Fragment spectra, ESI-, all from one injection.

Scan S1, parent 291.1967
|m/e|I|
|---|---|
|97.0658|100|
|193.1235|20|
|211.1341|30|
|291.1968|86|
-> Composition C18H27O3-; not identified further. Collision energy 27.5.
Annotated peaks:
- 291.1968: C18H27O3- precursor
- 211.1341: C12H19O3- (C6H8 lost)
- 193.1235: C12H17O2- (C6H10O lost)
- 97.0658: C6H9O-

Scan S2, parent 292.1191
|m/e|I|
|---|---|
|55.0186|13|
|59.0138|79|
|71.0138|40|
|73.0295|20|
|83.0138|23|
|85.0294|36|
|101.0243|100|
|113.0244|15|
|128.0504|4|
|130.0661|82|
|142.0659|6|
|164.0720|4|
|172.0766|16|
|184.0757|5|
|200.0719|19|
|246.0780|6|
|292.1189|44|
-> Likely formula C15H19NO5 ([M-H]-, ion C15H18NO5-). Collision energy 27.5.
Annotated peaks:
- 292.1189: C15H18NO5- precursor
- 246.0780: C13H12NO4- (C2H6O lost)
- 200.0719: C12H10NO2- (C3H8O3 lost)
- 172.0766: C11H10NO-
- 164.0720: C9H10NO2-
- 142.0659: C10H8N-
- 130.0661: C9H8N-
- 128.0504: C9H6N-
- 113.0244: C5H5O3-
- 101.0243: C4H5O3-
- 85.0294: C4H5O2-
- 83.0138: C4H3O2-
- 73.0295: C3H5O2-
- 71.0138: C3H3O2-
- 59.0138: C2H3O2-
- 55.0186: C3H3O-
Chance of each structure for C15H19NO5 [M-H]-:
- OCC1OC(O)C(N=CC=Cc2ccccc2)C(O)C1O (18%)
- OCC1OC(Cc2c[nH]c3ccccc23)C(O)C(O)C1O (in silico) (7%)
- other (75%)

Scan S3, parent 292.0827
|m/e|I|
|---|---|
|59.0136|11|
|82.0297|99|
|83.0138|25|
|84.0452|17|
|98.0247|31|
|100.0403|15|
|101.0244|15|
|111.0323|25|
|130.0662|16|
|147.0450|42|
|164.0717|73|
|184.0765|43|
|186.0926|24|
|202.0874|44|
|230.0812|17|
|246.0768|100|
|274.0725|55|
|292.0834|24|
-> Composition C14H14NO6-; not identified further. Likely class: Carboxylic acids and derivatives. Collision energy 27.5.
Annotated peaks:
- 292.0834: C14H14NO6- precursor
- 274.0725: C14H12NO5- (H2O lost)
- 246.0768: C13H12NO4- (CH2O2 lost)
- 202.0874: C12H12NO2- (C2H2O4 lost)
- 186.0926: C12H12NO-
- 184.0765: C12H10NO-
- 164.0717: C9H10NO2-
- 147.0450: C9H7O2-
- 130.0662: C9H8N-
- 111.0323: C5H5NO2-•
- 101.0244: C4H5O3-
- 100.0403: C4H6NO2-
- 98.0247: C4H4NO2-
- 84.0452: C4H6NO-
- 83.0138: C4H3O2-
- 82.0297: C4H4NO-
- 59.0136: C2H3O2-

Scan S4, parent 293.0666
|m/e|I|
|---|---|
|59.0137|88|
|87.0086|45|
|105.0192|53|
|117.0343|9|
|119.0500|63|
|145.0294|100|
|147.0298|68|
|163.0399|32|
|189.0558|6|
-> Composition C14H13O7-; not identified further. Likely class: Cinnamic acids and derivatives. Collision energy 27.5.
Annotated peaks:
- 189.0558: C11H9O3-
- 163.0399: C9H7O3-
- 147.0298: C5H7O5-
- 145.0294: C9H5O2-
- 119.0500: C8H7O-
- 117.0343: C8H5O-
- 105.0192: C3H5O4-
- 87.0086: C3H3O3-
- 59.0137: C2H3O2-

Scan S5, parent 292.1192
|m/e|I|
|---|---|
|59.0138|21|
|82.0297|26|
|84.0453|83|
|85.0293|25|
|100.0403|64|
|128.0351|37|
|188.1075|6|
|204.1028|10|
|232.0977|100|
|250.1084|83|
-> Composition C15H18NO5-; not identified further. Collision energy 27.5.
Annotated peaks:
- 250.1084: C13H16NO4- (C2H2O lost)
- 232.0977: C13H14NO3- (C2H4O2 lost)
- 204.1028: C12H14NO2- (C3H4O3 lost)
- 188.1075: C12H14NO-
- 128.0351: C5H6NO3-
- 100.0403: C4H6NO2-
- 85.0293: C4H5O2-
- 84.0453: C4H6NO-
- 82.0297: C4H4NO-
- 59.0138: C2H3O2-

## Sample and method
Species named by the depositors: Selaginella moellendorffii
Instrument: Q Exactive
Title: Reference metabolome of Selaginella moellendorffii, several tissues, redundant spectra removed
